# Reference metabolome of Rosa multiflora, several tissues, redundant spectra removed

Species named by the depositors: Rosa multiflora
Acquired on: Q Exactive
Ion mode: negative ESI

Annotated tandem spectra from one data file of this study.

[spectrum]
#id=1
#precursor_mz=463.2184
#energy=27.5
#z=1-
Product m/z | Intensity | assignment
59.014 | 1.000 | C2H3O2-
71.014 | 0.067 | C3H3O2-
83.050 | 0.081 | C5H7O-
89.024 | 0.060 | C3H5O3-
93.035 | 0.058 | C6H5O-
101.024 | 0.042 | C4H5O3-
109.030 | 0.032 | 
113.025 | 0.037 | 
119.035 | 0.034 | 
121.029 | 0.037 | 
153.019 | 0.043 | C7H5O4-
161.045 | 0.045 | C6H9O5-
167.107 | 0.033 | 
179.056 | 0.043 | C6H11O6-
297.061 | 0.038 | 
299.992 | 0.071 | 
300.998 | 0.051 | 
403.196 | 0.037 | 
Assignment: Composition C21H35O11-; not identified further. Class: Prenol lipids. Estimated probability 0.99.

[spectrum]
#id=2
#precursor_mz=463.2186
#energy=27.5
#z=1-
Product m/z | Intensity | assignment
59.014 | 0.090 | C2H3O2-
71.014 | 0.063 | C3H3O2-
85.030 | 0.021 | 
89.024 | 0.055 | C3H5O3-
101.024 | 0.067 | C4H5O3-
113.024 | 0.034 | 
138.020 | 0.046 | 
161.045 | 0.021 | 
165.128 | 0.077 | C11H17O-
183.139 | 1.000 | C11H19O2-
184.142 | 0.044 | 
209.119 | 0.021 | 
227.129 | 0.107 | C12H19O4-
253.093 | 0.086 | C9H17O8-
271.025 | 0.047 | 
300.027 | 0.069 | 
301.035 | 0.044 | 
463.218 | 0.647 | precursor
Assignment: Composition C21H35O11-; not identified further. Estimated probability 0.98.

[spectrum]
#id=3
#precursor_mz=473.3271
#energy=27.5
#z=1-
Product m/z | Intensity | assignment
71.050 | 0.462 | C4H7O-
121.066 | 0.094 | C8H9O-
123.082 | 0.397 | C8H11O-
135.082 | 0.151 | C9H11O-
265.179 | 0.093 | 
289.182 | 0.123 | C18H25O3-
305.211 | 0.130 | 
319.242 | 0.074 | 
371.259 | 0.089 | C24H35O3-
383.259 | 0.075 | C25H35O3- loss of C4H10O2
389.270 | 0.110 | C24H37O4- loss of C5H8O
423.328 | 0.099 | 
437.304 | 0.105 | 
439.322 | 0.414 | 
441.338 | 0.298 | 
455.317 | 0.518 | C29H43O4- loss of H2O
456.321 | 0.078 | 
473.328 | 1.000 | precursor
Assignment: Composition C29H45O5-; not identified further. Estimated probability 1.00.

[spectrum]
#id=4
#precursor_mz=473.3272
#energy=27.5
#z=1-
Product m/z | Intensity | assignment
71.050 | 0.084 | C4H7O-
121.066 | 0.029 | C8H9O-
123.082 | 0.110 | C8H11O-
135.082 | 0.035 | C9H11O-
289.181 | 0.036 | C18H25O3-
305.212 | 0.052 | C19H29O3-
371.259 | 0.026 | C24H35O3-
379.301 | 0.039 | C27H39O- loss of C2H6O4
389.272 | 0.034 | C24H37O4- loss of C5H8O
393.318 | 0.037 | C28H41O- loss of CH4O4
401.270 | 0.028 | C25H37O4- loss of C4H8O
409.311 | 0.064 | C28H41O2- loss of CH2O2 + H2O
411.327 | 0.088 | C28H43O2- loss of CH2O3
427.323 | 0.031 | C28H43O3- loss of CH2O2
437.306 | 0.044 | C29H41O3- loss of 2 H2O
455.317 | 0.219 | C29H43O4- loss of H2O
456.320 | 0.028 | 
473.328 | 1.000 | precursor
Assignment: Composition C29H45O5-; not identified further. Estimated probability 1.00.

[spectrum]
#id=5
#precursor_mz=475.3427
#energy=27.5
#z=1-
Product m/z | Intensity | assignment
71.050 | 0.077 | C4H7O-
97.066 | 0.046 | C6H9O-
207.139 | 0.048 | C13H19O2-
271.170 | 0.053 | C18H23O2-
273.184 | 0.036 | 
287.200 | 0.067 | 
289.180 | 0.041 | 
303.197 | 0.029 | C19H27O3-
305.212 | 0.085 | C19H29O3-
383.260 | 0.034 | 
395.297 | 0.078 | C27H39O2- loss of C2H8O3
425.343 | 0.031 | 
439.321 | 0.184 | C29H43O3- loss of 2 H2O
441.337 | 0.193 | 
443.353 | 0.066 | 
457.332 | 0.452 | C29H45O4- loss of H2O
458.337 | 0.057 | 
475.343 | 1.000 | precursor
Assignment: Composition C29H47O5-; not identified further. Estimated probability 1.00.

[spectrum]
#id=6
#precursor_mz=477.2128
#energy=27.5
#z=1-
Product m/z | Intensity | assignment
59.014 | 0.033 | 
71.014 | 0.016 | 
89.025 | 0.012 | 
101.025 | 0.016 | 
117.035 | 0.291 | C8H5O-
119.050 | 0.075 | C8H7O-
145.030 | 1.000 | C9H5O2-
146.033 | 0.037 | 
163.040 | 0.085 | C9H7O3-
165.019 | 0.010 | 
208.002 | 0.012 | 
209.009 | 0.020 | 
477.213 | 0.536 | precursor
Assignment: C25H33O9-; most likely C25H34O9 as [M-H]-. No structure assigned. Estimated probability 0.98.

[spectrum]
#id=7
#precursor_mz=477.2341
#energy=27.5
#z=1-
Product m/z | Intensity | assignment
59.014 | 0.741 | C2H3O2-
61.988 | 0.194 | 
71.014 | 0.398 | C3H3O2-
73.029 | 0.114 | C3H5O2-
85.029 | 0.150 | C4H5O2-
89.024 | 0.260 | C3H5O3-
101.024 | 0.298 | C4H5O3-
111.082 | 0.108 | C7H11O-
113.024 | 0.211 | C5H5O3-
119.035 | 0.124 | C4H7O4-
161.025 | 0.082 | C9H5O3-
161.046 | 0.161 | C6H9O5-
165.128 | 0.747 | C11H17O-
183.139 | 0.580 | C11H19O2-
227.129 | 0.162 | C12H19O4-
267.108 | 0.253 | C10H19O8-
417.249 | 0.211 | 
477.234 | 1.000 | precursor
Assignment: Composition C22H37O11-; not identified further. Estimated probability 0.99.

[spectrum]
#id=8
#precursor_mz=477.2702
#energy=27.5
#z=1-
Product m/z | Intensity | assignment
59.014 | 1.000 | C2H3O2-
61.988 | 0.081 | 
71.014 | 0.575 | C3H3O2-
71.050 | 0.084 | 
73.029 | 0.085 | C3H5O2-
85.030 | 0.208 | C4H5O2-
87.009 | 0.078 | 
89.024 | 0.420 | C3H5O3-
101.024 | 0.423 | C4H5O3-
113.024 | 0.281 | C5H5O3-
119.035 | 0.176 | 
143.035 | 0.097 | C6H7O4-
161.024 | 0.086 | 
161.046 | 0.343 | C6H9O5-
301.035 | 0.152 | 
309.206 | 0.089 | 
417.249 | 0.814 | C21H37O8- loss of C2H4O2
418.253 | 0.097 | 
Assignment: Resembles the [M+CH3COO]- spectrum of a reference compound (CC(O)C=CC1C(C)C(OC2OC(CO)C(O)C(O)C2O)C(O)CC1(C)C, m/z 449.2392); the precursor differs by +C2H4. Likely C21H38O8, observed as [M+CH3COO]-. Treat the relationship as a lead only.

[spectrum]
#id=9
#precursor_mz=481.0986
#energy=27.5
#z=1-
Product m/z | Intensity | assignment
59.014 | 0.038 | 
61.988 | 0.044 | 
71.050 | 0.234 | C4H7O-
97.030 | 0.070 | C5H5O2-
109.029 | 0.304 | C6H5O2-
119.050 | 0.111 | C8H7O-
137.024 | 0.047 | C7H5O3-
139.040 | 1.000 | C7H7O3-
153.019 | 0.492 | C7H5O4-
163.040 | 0.151 | C9H7O3-
165.019 | 0.071 | C8H5O4-
195.030 | 0.064 | C9H7O5-
275.019 | 0.041 | 
297.061 | 0.221 | C13H13O8-
300.999 | 0.100 | 
437.109 | 0.258 | C20H21O11- loss of CO2
463.088 | 0.311 | C21H19O12- loss of H2O
481.098 | 0.554 | precursor
Assignment: C21H21O13-; most likely C21H22O13 as [M-H]-. No structure assigned. Estimated probability 0.99.

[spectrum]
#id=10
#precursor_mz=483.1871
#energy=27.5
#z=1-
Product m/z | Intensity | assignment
71.014 | 0.019 | C3H3O2-
83.014 | 0.021 | C4H3O2-
110.001 | 0.021 | 
111.009 | 0.131 | C5H3O3-
124.016 | 0.086 | C6H4O3-•
125.025 | 0.023 | C6H5O3-
127.004 | 0.055 | C5H3O4-
136.988 | 0.087 | 
139.004 | 0.129 | 
140.012 | 0.214 | C6H4O4-•
154.999 | 0.018 | 
168.006 | 0.330 | C7H4O5-•
169.014 | 0.037 | C7H5O5-
261.149 | 0.038 | 
303.123 | 0.019 | 
305.139 | 0.241 | C17H21O5-
306.144 | 0.017 | 
483.187 | 1.000 | precursor
Assignment: C23H31O11-; most likely C23H32O11 as [M-H]-. No structure assigned. Estimated probability 0.99.
Candidates for C23H32O11 [M-H]-, with the chance of each: CC(C)=CCC(OC(=O)c1cc(O)c(O)c(O)c1)C(C)=CCOC1OC(CO)C(O)C(O)C1O: 0.44 | C=CC(C)(CCC=C(C)COC(=O)c1cc(O)c(O)c(O)c1)OC1OC(CO)C(O)C(O)C1O (in silico): 0.05 | none of these: 0.51

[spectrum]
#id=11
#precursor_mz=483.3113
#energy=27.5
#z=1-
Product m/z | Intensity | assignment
71.050 | 0.020 | C4H7O-
95.050 | 0.007 | C6H7O-
97.030 | 0.005 | 
137.061 | 0.010 | C8H9O2-
300.999 | 0.011 | 
367.262 | 0.005 | 
382.078 | 0.005 | 
409.312 | 0.008 | C28H41O2- loss of C2H2O3
419.297 | 0.006 | 
421.311 | 0.056 | C29H41O2- loss of CH2O3
423.290 | 0.018 | C28H39O3- loss of C2H4O2
437.307 | 0.028 | C29H41O3- loss of CH2O2
439.322 | 0.035 | C29H43O3- loss of CO2
447.289 | 0.013 | 
453.302 | 0.009 | C29H41O4- loss of CH2O
465.301 | 0.153 | C30H41O4- loss of H2O
466.303 | 0.020 | 
483.311 | 1.000 | precursor
Assignment: Composition C30H43O5-; not identified further. Estimated probability 1.00.

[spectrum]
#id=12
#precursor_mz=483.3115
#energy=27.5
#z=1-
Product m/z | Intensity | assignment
59.014 | 0.042 | C2H3O2-
61.988 | 0.030 | 
71.014 | 0.032 | 
85.029 | 0.017 | 
89.025 | 0.017 | 
125.024 | 0.018 | 
160.842 | 0.072 | 
169.014 | 0.019 | 
298.982 | 0.023 | 
299.990 | 0.021 | 
301.000 | 0.069 | 
421.312 | 0.074 | C29H41O2- loss of CH2O3
439.322 | 1.000 | C29H43O3- loss of CO2
440.325 | 0.094 | 
443.316 | 0.021 | 
465.303 | 0.020 | 
471.310 | 0.029 | 
483.316 | 0.181 | precursor
Assignment: Composition C30H43O5-; not identified further. Estimated probability 1.00.

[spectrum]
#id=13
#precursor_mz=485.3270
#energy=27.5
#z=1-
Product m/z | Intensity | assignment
60.993 | 0.033 | CHO3-
97.066 | 0.019 | C6H9O-
109.066 | 0.054 | C7H9O-
249.186 | 0.031 | C16H25O2-
267.196 | 0.028 | C16H27O3-
405.318 | 0.081 | C29H41O- loss of CH4O4
421.311 | 0.053 | C29H41O2- loss of CH2O2 + H2O
423.328 | 0.238 | C29H43O2- loss of CH2O3
424.330 | 0.027 | 
425.307 | 0.021 | C28H41O3- loss of C2H4O2
437.305 | 0.024 | 
439.321 | 0.385 | C29H43O3- loss of CH2O2
440.327 | 0.039 | 
441.337 | 0.239 | C29H45O3- loss of CO2
442.342 | 0.023 | 
455.316 | 0.118 | C29H43O4- loss of CH2O
467.316 | 0.073 | C30H43O4- loss of H2O
485.327 | 1.000 | precursor
Assignment: Composition C30H45O5-; not identified further. Estimated probability 1.00.

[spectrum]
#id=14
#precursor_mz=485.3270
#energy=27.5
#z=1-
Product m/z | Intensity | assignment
55.901 | 0.006 | 
71.050 | 0.018 | C4H7O-
83.050 | 0.044 | C5H7O-
357.279 | 0.013 | C24H37O2-
405.317 | 0.022 | C29H41O- loss of CH4O4
407.293 | 0.013 | 
413.305 | 0.009 | C27H41O3- loss of C3H4O2
421.311 | 0.010 | C29H41O2- loss of CH2O2 + H2O
423.325 | 0.025 | 
425.309 | 0.008 | 
437.304 | 0.012 | 
441.337 | 0.010 | C29H45O3- loss of CO2
449.100 | 0.007 | 
455.318 | 0.007 | 
467.316 | 0.194 | C30H43O4- loss of H2O
468.320 | 0.028 | 
483.217 | 0.007 | 
485.327 | 1.000 | precursor
Assignment: Composition C30H45O5-; not identified further. Class: Prenol lipids. Estimated probability 1.00.

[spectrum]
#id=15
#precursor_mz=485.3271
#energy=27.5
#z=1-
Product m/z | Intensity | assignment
70.017 | 0.017 | 
71.050 | 0.034 | C4H7O-
83.050 | 0.005 | C5H7O-
377.288 | 0.009 | 
393.317 | 0.014 | C28H41O- loss of C2H4O4
421.311 | 0.007 | C29H41O2- loss of CH2O2 + H2O
423.329 | 0.030 | C29H43O2- loss of CH2O3
425.305 | 0.019 | 
437.308 | 0.005 | C29H41O3- loss of CH4O2
441.338 | 0.017 | C29H45O3- loss of CO2
455.319 | 0.008 | 
467.317 | 0.114 | C30H43O4- loss of H2O
468.321 | 0.011 | 
485.327 | 1.000 | precursor
Assignment: Composition C30H45O5-; not identified further. Estimated probability 1.00.

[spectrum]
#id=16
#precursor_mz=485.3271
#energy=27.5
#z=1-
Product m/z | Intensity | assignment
71.050 | 0.023 | C4H7O-
299.699 | 0.005 | 
368.915 | 0.005 | 
377.285 | 0.008 | C27H37O-
393.317 | 0.019 | C28H41O- loss of C2H4O4
405.316 | 0.007 | C29H41O- loss of CH4O4
423.326 | 0.013 | 
425.305 | 0.009 | 
437.306 | 0.010 | C29H41O3- loss of CH4O2
441.339 | 0.010 | C29H45O3- loss of CO2
467.316 | 0.125 | C30H43O4- loss of H2O
468.320 | 0.013 | 
485.327 | 1.000 | precursor
Assignment: Composition C30H45O5-; not identified further. Class: Prenol lipids. Estimated probability 1.00.

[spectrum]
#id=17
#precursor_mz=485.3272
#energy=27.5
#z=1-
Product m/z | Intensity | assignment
69.928 | 0.019 | 
69.932 | 0.028 | 
71.050 | 0.354 | C4H7O-
205.160 | 0.064 | C14H21O-
337.255 | 0.024 | C24H33O-
349.254 | 0.024 | C25H33O-
351.270 | 0.178 | C25H35O-
355.265 | 0.027 | C24H35O2-
367.266 | 0.038 | C25H35O2-
369.280 | 0.586 | C25H37O2-
370.285 | 0.047 | 
375.307 | 0.034 | C28H39-
401.271 | 0.141 | C25H37O4- loss of C5H8O
407.297 | 0.061 | C28H39O2- loss of C2H6O3
413.269 | 0.168 | C26H37O4- loss of C4H8O
439.321 | 0.024 | C29H43O3- loss of CH2O2
441.337 | 0.040 | C29H45O3- loss of CO2
485.328 | 1.000 | precursor
Assignment: Composition C30H45O5-; not identified further. Estimated probability 1.00.

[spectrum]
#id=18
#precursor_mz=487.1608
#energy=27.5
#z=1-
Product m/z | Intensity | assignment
59.014 | 0.116 | C2H3O2-
117.034 | 0.120 | C8H5O-
119.050 | 0.385 | C8H7O-
135.045 | 1.000 | C8H7O2-
145.030 | 0.610 | C9H5O2-
161.024 | 0.189 | C9H5O3-
161.061 | 0.215 | C10H9O2-
163.040 | 0.424 | C9H7O3-
177.056 | 0.112 | C10H9O3-
179.035 | 0.568 | C9H7O4-
205.050 | 0.257 | C11H9O4-
235.061 | 0.207 | C12H11O5-
265.072 | 0.370 | C13H13O6-
307.082 | 0.313 | C15H15O7-
323.077 | 0.073 | C15H15O8-
325.017 | 0.237 | 
341.087 | 0.095 | 
443.136 | 0.086 | C23H23O9- loss of C2H4O
Assignment: C25H27O10-; most likely C25H28O10 as [M-H]-. No structure assigned. Estimated probability 0.97.

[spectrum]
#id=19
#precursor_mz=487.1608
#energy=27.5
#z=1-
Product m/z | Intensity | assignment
59.014 | 0.116 | C2H3O2-
117.034 | 0.120 | C8H5O-
119.050 | 0.385 | C8H7O-
135.045 | 1.000 | C8H7O2-
145.030 | 0.610 | C9H5O2-
161.024 | 0.189 | C9H5O3-
161.061 | 0.215 | C10H9O2-
163.040 | 0.424 | C9H7O3-
177.056 | 0.112 | C10H9O3-
179.035 | 0.568 | C9H7O4-
205.050 | 0.257 | C11H9O4-
235.061 | 0.207 | C12H11O5-
265.072 | 0.370 | C13H13O6-
307.082 | 0.313 | C15H15O7-
323.077 | 0.073 | C15H15O8-
325.017 | 0.237 | 
341.087 | 0.095 | 
443.136 | 0.086 | C23H23O9- loss of C2H4O
Assignment: C25H27O10-; most likely C25H28O10 as [M-H]-. No structure assigned. Estimated probability 0.97.

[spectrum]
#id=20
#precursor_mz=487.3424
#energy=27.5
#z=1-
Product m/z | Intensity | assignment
71.050 | 0.010 | C4H7O-
133.030 | 0.022 | C8H5O2-
135.045 | 0.012 | C8H7O2-
148.053 | 0.017 | C9H8O2-•
161.024 | 0.058 | C9H5O3-
163.076 | 0.006 | C10H11O2-
179.035 | 0.008 | C9H7O4-
323.077 | 0.017 | 
393.318 | 0.005 | 
407.333 | 0.022 | C29H43O- loss of CH4O4
423.328 | 0.015 | C29H43O2- loss of CH2O2 + H2O
425.343 | 0.017 | C29H45O2- loss of CH2O3
427.323 | 0.013 | C28H43O3- loss of C2H4O2
439.324 | 0.007 | C29H43O3- loss of CH4O2
443.352 | 0.008 | C29H47O3- loss of CO2
469.332 | 0.143 | C30H45O4- loss of H2O
470.336 | 0.015 | 
487.343 | 1.000 | precursor
Assignment: Composition C30H47O5-; not identified further. Class: Prenol lipids. Estimated probability 1.00.

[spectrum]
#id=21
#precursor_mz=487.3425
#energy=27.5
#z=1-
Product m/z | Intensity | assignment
71.050 | 0.163 | C4H7O-
353.286 | 0.013 | 
369.278 | 0.013 | 
371.295 | 0.142 | C25H39O2-
415.282 | 0.018 | 
425.342 | 0.012 | 
443.353 | 0.965 | C29H47O3- loss of CO2
444.357 | 0.104 | 
457.332 | 0.269 | C29H45O4- loss of CH2O
458.333 | 0.020 | 
487.342 | 1.000 | precursor
Assignment: Composition C30H47O5-; not identified further. Estimated probability 1.00.

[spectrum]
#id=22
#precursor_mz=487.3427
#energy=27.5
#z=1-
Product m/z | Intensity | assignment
59.014 | 0.016 | C2H3O2-
61.988 | 0.008 | 
205.160 | 0.015 | C14H21O-
375.270 | 0.007 | C27H35O-
377.285 | 0.007 | C27H37O-
391.302 | 0.016 | C28H39O- loss of C2H8O4
393.319 | 0.014 | 
407.332 | 0.098 | C29H43O- loss of CH4O4
408.337 | 0.011 | 
423.330 | 0.032 | 
425.343 | 0.136 | C29H45O2- loss of CH2O3
426.346 | 0.017 | 
439.322 | 0.026 | C29H43O3- loss of CH4O2
441.337 | 0.035 | C29H45O3- loss of CH2O2
457.333 | 0.037 | C29H45O4- loss of CH2O
469.333 | 0.089 | C30H45O4- loss of H2O
470.337 | 0.008 | 
487.343 | 1.000 | precursor
Assignment: Composition C30H47O5-; not identified further. Class: Prenol lipids. Estimated probability 1.00.

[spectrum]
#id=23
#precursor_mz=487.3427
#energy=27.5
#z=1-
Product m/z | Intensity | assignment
423.327 | 0.016 | C29H43O2- loss of CH2O2 + H2O
425.343 | 0.015 | C29H45O2- loss of CH2O3
443.353 | 0.006 | C29H47O3- loss of CO2
457.331 | 0.005 | 
469.333 | 0.055 | C30H45O4- loss of H2O
487.343 | 1.000 | precursor
Assignment: Composition C30H47O5-; not identified further. Class: Prenol lipids. Estimated probability 1.00.

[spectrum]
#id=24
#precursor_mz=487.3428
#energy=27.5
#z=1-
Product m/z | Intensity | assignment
277.049 | 0.005 | 
375.305 | 0.007 | 
397.349 | 0.006 | 
407.332 | 0.014 | C29H43O- loss of CH4O4
425.345 | 0.010 | C29H45O2- loss of CH2O3
441.337 | 0.178 | C29H45O3- loss of CH2O2
442.338 | 0.021 | 
443.350 | 0.013 | 
451.322 | 0.008 | C30H43O3- loss of 2 H2O
457.687 | 0.005 | 
469.331 | 0.024 | 
487.343 | 1.000 | precursor
Assignment: Composition C30H47O5-; not identified further. Estimated probability 1.00.

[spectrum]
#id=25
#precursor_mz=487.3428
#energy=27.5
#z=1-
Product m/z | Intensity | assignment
59.014 | 0.048 | C2H3O2-
345.384 | 0.005 | 
397.310 | 0.011 | 
407.331 | 0.012 | 
413.341 | 0.009 | 
416.076 | 0.005 | 
425.341 | 0.011 | 
441.337 | 0.171 | C29H45O3- loss of CH2O2
442.339 | 0.019 | 
443.355 | 0.007 | C29H47O3- loss of CO2
451.321 | 0.009 | C30H43O3- loss of 2 H2O
469.332 | 0.017 | C30H45O4- loss of H2O
487.343 | 1.000 | precursor
Assignment: Composition C30H47O5-; not identified further. Estimated probability 1.00.

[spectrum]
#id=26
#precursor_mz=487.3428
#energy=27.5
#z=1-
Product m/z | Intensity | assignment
69.995 | 0.016 | 
423.327 | 0.008 | C29H43O2- loss of CH2O2 + H2O
427.321 | 0.007 | 
457.331 | 0.006 | 
469.335 | 0.039 | C30H45O4- loss of H2O
470.333 | 0.006 | 
487.343 | 1.000 | precursor
Assignment: Composition C30H47O5-; not identified further. Class: Prenol lipids. Estimated probability 1.00.

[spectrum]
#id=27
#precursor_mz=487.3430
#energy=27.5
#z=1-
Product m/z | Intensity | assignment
59.014 | 0.011 | C2H3O2-
60.993 | 0.005 | CHO3-
71.050 | 0.015 | C4H7O-
251.202 | 0.035 | C16H27O2-
377.283 | 0.005 | 
395.331 | 0.006 | 
405.317 | 0.005 | C29H41O- loss of CH6O4
407.335 | 0.009 | 
423.332 | 0.009 | 
425.345 | 0.028 | C29H45O2- loss of CH2O3
427.323 | 0.010 | C28H43O3- loss of C2H4O2
439.317 | 0.005 | 
441.337 | 0.009 | C29H45O3- loss of CH2O2
443.353 | 0.017 | C29H47O3- loss of CO2
457.332 | 0.005 | C29H45O4- loss of CH2O
469.333 | 0.087 | C30H45O4- loss of H2O
470.335 | 0.013 | 
487.343 | 1.000 | precursor
Assignment: Composition C30H47O5-; not identified further. Class: Prenol lipids. Estimated probability 1.00.

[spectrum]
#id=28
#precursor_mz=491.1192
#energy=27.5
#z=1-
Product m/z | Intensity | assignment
59.014 | 0.050 | C2H3O2-
65.040 | 0.067 | C5H5-
109.030 | 0.703 | C6H5O2-
133.030 | 0.131 | C8H5O2-
134.037 | 0.116 | C8H6O2-•
135.009 | 0.138 | 
135.045 | 0.079 | C8H7O2-
153.019 | 1.000 | C7H5O4-
160.017 | 0.242 | 
161.024 | 0.386 | C9H5O3-
175.040 | 0.332 | C10H7O3-
179.035 | 0.069 | C9H7O4-
193.051 | 0.087 | C10H9O4-
315.072 | 0.060 | C13H15O9-
323.077 | 0.055 | 
337.093 | 0.188 | C16H17O8-
447.131 | 0.043 | C22H23O10- loss of CO2
491.119 | 0.412 | precursor
Assignment: C23H23O12-; most likely C23H24O12 as [M-H]-. No structure assigned. Estimated probability 0.94.

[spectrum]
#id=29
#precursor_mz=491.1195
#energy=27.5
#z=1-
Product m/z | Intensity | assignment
59.014 | 0.103 | C2H3O2-
71.050 | 0.119 | C4H7O-
108.022 | 0.204 | C6H4O2-•
117.035 | 0.082 | C8H5O-
123.045 | 0.094 | C7H7O2-
133.030 | 0.333 | C8H5O2-
135.045 | 0.376 | C8H7O2-
139.040 | 0.710 | C7H7O3-
145.030 | 0.227 | C9H5O2-
152.012 | 0.462 | C7H4O4-•
161.024 | 1.000 | C9H5O3-
163.040 | 0.060 | C9H7O3-
167.035 | 0.424 | C8H7O4-
177.055 | 0.059 | C10H9O3-
179.035 | 0.266 | C9H7O4-
221.045 | 0.079 | C11H9O5-
323.077 | 0.995 | C15H15O8-
491.120 | 0.474 | precursor
Assignment: Composition C23H23O12-; not identified further. Estimated probability 1.00.
